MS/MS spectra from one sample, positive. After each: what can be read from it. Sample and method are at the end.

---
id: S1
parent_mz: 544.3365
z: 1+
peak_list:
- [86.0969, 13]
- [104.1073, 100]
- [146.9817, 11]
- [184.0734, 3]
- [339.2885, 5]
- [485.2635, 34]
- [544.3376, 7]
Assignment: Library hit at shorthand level: LPC 18:1 | C26H52NO7P | [M+Na]+. RT 6.0 min.

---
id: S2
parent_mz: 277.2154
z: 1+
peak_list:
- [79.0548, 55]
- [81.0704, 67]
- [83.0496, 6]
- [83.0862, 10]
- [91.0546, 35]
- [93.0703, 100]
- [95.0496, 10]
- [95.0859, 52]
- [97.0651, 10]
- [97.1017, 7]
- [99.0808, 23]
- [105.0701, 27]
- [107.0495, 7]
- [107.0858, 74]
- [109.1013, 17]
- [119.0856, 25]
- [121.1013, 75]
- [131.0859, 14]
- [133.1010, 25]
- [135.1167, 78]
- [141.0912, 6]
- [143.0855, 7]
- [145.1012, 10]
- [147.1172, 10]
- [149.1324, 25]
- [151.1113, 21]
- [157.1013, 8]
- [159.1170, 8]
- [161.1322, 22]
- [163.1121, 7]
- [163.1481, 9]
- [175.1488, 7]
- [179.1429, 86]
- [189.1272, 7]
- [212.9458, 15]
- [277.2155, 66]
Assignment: Composition C18H29O2+; not identified further. Estimated probability 1.00. RT 6.4 min.

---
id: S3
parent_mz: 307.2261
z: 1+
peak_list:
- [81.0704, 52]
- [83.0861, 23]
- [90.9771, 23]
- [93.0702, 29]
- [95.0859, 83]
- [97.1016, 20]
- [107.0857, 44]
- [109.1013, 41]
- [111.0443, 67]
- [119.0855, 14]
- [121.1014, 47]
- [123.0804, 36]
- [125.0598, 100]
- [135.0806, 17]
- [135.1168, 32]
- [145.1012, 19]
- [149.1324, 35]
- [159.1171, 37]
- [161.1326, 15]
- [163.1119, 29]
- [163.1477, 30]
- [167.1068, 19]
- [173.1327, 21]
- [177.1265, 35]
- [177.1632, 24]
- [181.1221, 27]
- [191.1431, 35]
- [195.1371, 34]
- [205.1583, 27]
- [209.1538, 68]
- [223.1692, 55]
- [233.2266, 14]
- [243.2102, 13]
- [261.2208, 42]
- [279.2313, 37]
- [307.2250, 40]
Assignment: Composition C19H31O3+; not identified further. Estimated probability 0.99. RT 6.1 min.

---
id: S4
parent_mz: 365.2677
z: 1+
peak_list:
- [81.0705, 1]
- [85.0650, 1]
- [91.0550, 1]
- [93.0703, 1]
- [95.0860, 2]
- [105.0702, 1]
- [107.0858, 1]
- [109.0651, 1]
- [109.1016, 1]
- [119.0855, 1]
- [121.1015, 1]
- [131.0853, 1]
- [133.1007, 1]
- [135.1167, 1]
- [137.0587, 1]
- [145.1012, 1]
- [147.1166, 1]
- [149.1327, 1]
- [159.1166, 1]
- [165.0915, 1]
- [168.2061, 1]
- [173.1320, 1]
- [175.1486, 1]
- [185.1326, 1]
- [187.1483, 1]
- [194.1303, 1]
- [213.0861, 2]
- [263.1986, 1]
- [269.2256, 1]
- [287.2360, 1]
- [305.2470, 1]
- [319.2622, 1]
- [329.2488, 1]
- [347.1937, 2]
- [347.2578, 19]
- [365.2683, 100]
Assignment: Composition C22H37O4+; not identified further. Estimated probability 0.99. RT 6.4 min.

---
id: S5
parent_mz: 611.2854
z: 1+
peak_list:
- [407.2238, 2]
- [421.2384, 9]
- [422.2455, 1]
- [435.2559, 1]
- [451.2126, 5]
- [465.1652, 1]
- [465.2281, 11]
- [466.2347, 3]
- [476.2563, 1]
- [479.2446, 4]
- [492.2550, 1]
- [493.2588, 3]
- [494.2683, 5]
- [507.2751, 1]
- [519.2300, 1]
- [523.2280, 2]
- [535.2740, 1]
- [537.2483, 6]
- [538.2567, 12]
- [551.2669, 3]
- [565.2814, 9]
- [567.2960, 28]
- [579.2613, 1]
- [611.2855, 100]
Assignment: Likely formula C35H38N4O6 ([M+H]+, ion C35H39N4O6+). Estimated probability 0.97. RT 6.4 min.
Ranked candidates for C35H38N4O6 [M+H]+: CCC1=C(C)C2=NC1=CC1=NC(=C(CC(=O)OC)C3=NC(=CC4=NC(=C2)C(CC)=C4C)C(C)C3CCC(=O)O)C(C(=O)O)=C1C (in silico) 0.06; CCC1c2cc3[nH]c4c(c3C)C(=O)C(C(=O)O)c4c3nc(cc4[nH]c(cc(n2)C1C)c(C(C)=O)c4C)C(C)C3CCC(=O)OC 0.06; not listed 0.88

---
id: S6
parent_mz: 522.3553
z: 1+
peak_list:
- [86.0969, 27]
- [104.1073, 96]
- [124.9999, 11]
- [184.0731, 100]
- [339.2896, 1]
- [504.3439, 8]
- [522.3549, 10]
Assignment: [M+H]+ of LPC 18:1, C26H52NO7P (rule-based lipid annotation). RT 6.0 min.

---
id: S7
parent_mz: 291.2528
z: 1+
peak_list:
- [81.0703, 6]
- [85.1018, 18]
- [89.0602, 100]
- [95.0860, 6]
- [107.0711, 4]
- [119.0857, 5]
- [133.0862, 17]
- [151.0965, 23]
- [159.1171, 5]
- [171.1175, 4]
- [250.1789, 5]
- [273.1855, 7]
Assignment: Likely formula C16H34O4 ([M+H]+, ion C16H35O4+). Estimated probability 0.97. RT 6.2 min.
Ranked candidates for C16H34O4 [M+H]+: 2-[2-(2-decoxyethoxy)ethoxy]ethanol, CCCCCCCCCCOCCOCCOCCO 0.30; 2-[2-[2-(8-methylnonoxy)ethoxy]ethoxy]ethanol, CC(C)CCCCCCCOCCOCCOCCO 0.16; 2-[2-[2-(7-methylnonoxy)ethoxy]ethoxy]ethanol, CCC(C)CCCCCCOCCOCCOCCO 0.06; 2-[2-[2-(3-methylnonoxy)ethoxy]ethoxy]ethanol, CCCCCCC(C)CCOCCOCCOCCO 0.06; not listed 0.42

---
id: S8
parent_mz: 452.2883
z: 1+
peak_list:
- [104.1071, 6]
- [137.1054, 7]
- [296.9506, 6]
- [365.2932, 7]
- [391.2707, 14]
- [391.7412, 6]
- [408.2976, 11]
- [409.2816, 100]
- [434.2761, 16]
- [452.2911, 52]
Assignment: Not annotated. RT 6.0 min.

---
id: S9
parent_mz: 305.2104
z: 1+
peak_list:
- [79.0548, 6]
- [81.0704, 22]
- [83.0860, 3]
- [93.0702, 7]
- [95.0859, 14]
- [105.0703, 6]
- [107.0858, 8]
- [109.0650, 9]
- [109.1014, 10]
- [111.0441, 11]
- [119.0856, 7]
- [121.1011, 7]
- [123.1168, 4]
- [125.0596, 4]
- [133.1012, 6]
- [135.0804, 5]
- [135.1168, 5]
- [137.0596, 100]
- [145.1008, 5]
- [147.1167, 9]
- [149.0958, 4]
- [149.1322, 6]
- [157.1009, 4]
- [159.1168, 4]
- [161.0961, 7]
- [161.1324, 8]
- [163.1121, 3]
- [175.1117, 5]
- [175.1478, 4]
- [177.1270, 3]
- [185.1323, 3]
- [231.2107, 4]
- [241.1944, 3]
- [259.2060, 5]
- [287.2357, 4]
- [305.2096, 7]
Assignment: Composition C19H29O3+; not identified further. Estimated probability 0.98. RT 6.4 min.

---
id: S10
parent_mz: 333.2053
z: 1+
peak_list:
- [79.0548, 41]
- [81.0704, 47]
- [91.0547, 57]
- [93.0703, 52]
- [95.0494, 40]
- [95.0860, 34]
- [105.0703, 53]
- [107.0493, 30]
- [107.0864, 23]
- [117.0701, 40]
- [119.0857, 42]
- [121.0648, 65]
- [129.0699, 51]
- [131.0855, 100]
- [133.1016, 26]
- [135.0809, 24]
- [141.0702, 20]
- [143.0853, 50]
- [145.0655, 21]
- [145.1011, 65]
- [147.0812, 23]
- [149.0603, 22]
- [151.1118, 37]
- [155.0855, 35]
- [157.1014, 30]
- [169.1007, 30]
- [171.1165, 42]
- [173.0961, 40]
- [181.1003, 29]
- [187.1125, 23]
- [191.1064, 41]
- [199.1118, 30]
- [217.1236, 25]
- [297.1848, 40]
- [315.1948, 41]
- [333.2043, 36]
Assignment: Composition C20H29O4+; not identified further. Estimated probability 1.00. RT 6.4 min.

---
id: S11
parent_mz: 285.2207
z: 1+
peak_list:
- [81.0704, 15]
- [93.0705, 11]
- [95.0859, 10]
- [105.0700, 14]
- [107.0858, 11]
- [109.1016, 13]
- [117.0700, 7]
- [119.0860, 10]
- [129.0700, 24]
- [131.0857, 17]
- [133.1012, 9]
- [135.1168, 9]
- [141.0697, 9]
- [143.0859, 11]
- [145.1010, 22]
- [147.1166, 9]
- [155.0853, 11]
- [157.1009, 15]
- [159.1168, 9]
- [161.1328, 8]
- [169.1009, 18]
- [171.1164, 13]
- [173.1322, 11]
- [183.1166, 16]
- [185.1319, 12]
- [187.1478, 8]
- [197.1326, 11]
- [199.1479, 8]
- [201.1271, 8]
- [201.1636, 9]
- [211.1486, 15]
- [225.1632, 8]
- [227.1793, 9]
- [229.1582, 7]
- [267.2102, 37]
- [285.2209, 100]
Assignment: Composition C20H29O+; not identified further. Estimated probability 1.00. RT 6.3 min.

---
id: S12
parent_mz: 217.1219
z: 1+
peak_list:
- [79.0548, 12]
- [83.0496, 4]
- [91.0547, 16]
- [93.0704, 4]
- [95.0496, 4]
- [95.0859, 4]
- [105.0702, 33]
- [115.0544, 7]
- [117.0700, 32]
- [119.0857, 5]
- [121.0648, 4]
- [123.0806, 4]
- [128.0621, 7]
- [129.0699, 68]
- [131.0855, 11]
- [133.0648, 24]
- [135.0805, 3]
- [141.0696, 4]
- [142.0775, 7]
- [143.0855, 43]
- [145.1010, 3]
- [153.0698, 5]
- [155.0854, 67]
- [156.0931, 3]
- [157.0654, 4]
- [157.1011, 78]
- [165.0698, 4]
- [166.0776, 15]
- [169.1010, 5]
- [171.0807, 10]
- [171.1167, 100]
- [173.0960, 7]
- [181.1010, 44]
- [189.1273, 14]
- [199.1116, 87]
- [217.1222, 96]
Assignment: Composition C14H17O2+; not identified further. Estimated probability 1.00. May be an in-source fragment of S10. RT 6.5 min.

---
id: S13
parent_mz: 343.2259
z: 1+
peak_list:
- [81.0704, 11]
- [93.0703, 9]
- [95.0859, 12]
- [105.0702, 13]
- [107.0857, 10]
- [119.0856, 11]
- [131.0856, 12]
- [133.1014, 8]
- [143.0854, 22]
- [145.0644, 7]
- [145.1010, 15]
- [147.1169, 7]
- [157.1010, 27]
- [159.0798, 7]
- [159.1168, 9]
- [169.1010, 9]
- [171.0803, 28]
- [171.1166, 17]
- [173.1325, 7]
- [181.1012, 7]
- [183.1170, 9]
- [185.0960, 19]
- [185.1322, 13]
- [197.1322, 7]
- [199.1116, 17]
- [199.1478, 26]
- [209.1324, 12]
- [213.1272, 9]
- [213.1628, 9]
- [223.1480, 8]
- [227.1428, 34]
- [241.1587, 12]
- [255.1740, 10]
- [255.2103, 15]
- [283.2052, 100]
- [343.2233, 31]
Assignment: Composition C22H31O3+; not identified further. Estimated probability 1.00. RT 6.0 min.

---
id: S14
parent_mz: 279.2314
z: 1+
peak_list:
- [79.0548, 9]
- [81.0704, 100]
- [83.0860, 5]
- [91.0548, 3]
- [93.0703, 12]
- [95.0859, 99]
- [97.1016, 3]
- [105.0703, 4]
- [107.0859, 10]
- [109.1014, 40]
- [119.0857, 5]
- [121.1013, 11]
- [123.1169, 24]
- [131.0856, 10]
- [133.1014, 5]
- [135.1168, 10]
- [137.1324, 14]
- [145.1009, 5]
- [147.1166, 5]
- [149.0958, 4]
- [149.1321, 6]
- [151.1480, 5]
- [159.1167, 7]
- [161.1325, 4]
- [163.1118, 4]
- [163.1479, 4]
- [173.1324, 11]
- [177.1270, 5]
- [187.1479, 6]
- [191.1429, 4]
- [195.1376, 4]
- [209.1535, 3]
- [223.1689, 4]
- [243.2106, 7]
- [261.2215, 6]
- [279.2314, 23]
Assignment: C18H30O2, seen as [M+H]+: FA 18:3. RT 6.2 min.

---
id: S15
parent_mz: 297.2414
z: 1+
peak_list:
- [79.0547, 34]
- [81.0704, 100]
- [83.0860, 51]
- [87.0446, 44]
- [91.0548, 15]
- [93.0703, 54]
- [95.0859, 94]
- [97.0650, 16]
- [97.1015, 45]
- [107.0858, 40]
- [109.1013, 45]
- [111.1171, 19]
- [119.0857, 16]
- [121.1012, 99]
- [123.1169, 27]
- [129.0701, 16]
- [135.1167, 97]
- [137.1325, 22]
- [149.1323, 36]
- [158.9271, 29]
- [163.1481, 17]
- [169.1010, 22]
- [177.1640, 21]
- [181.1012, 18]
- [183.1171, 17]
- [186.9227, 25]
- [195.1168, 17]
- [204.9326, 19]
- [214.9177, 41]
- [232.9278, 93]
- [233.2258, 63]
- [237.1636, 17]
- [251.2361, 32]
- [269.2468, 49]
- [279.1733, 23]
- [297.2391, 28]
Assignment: Composition C18H33O3+; not identified further. Estimated probability 0.99. RT 6.1 min.

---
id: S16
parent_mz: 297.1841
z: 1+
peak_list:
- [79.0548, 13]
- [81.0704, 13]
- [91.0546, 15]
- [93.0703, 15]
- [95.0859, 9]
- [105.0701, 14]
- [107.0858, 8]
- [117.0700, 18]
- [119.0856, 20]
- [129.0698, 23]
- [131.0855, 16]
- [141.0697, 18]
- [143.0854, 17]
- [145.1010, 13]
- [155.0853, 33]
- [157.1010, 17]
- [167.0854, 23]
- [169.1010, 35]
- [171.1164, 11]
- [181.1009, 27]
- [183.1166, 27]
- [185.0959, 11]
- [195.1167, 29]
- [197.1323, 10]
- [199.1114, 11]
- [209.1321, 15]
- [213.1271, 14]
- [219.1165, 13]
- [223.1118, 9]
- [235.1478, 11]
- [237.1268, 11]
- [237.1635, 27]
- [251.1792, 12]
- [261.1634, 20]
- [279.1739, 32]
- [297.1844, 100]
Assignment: Composition C20H25O2+; not identified further. Estimated probability 1.00. RT 6.5 min.

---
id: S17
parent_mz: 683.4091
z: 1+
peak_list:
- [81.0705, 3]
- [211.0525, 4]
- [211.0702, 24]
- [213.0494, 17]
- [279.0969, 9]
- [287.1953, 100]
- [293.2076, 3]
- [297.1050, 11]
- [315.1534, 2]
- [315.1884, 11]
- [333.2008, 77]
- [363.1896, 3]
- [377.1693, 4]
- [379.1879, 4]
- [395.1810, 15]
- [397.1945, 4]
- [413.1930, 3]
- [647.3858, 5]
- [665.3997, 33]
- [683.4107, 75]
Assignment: Unknown. RT 6.5 min.

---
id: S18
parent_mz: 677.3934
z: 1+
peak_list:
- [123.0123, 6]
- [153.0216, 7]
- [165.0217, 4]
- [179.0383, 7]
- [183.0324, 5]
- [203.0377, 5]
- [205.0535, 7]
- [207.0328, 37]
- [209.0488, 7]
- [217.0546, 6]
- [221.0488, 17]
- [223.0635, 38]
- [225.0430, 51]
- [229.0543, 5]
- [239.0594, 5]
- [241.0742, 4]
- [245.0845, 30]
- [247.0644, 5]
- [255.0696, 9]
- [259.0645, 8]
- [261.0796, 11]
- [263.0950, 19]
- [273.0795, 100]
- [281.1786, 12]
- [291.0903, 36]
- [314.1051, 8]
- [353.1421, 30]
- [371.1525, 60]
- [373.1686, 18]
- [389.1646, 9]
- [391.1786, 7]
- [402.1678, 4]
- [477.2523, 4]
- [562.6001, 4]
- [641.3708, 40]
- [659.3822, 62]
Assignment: No annotation. RT 6.5 min.

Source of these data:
Organism or sample type: Stachytarpheta cayennensis
MS platform: Q Exactive
Material: plant
Latitude and longitude as deposited: 21.64 N, 158.07 W
Extract: methanol-water (4:1)
Method: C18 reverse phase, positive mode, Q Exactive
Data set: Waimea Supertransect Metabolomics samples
